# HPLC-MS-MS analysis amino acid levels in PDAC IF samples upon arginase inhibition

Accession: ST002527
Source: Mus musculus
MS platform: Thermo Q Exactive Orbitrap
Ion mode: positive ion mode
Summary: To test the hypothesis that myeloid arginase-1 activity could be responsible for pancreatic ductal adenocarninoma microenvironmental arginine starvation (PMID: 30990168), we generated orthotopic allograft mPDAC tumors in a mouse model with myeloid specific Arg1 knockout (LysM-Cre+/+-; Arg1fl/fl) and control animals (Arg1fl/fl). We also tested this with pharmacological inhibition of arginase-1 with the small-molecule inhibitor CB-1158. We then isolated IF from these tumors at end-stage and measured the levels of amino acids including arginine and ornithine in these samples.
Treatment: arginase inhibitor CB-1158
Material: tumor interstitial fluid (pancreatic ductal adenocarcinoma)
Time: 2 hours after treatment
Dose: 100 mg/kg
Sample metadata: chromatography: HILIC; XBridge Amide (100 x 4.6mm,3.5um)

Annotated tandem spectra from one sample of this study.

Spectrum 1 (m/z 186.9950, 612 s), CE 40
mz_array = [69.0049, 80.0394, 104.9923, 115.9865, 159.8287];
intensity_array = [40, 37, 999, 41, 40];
No confident match or formula.

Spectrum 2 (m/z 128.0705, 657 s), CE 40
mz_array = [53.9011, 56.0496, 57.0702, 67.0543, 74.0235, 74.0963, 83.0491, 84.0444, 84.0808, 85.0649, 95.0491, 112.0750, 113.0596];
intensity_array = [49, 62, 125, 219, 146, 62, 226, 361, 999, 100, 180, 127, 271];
The ion is C6H10NO2+. Estimated probability 0.91.
Annotated peaks: m/z 56.0496 C3H6N+; m/z 57.0702 C4H9+; m/z 67.0543 C5H7+; m/z 74.0235 C2H4NO2+; m/z 83.0491 C5H7O+; m/z 84.0444 C4H6NO+; m/z 84.0808 C5H10N+; m/z 85.0649 C5H9O+

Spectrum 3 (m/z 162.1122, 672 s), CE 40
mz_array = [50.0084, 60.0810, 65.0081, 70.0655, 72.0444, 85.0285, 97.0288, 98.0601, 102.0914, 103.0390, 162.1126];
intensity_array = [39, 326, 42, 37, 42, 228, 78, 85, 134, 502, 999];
The ion is C7H16NO3+. Estimated probability 1.00.
Annotated peaks: m/z 60.0810 C3H10N+; m/z 70.0655 C4H8N+; m/z 72.0444 C3H6NO+; m/z 85.0285 C4H5O2+; m/z 98.0601 C5H8NO+; m/z 102.0914 C5H12NO+; m/z 103.0390 C4H7O3+; m/z 162.1126 precursor
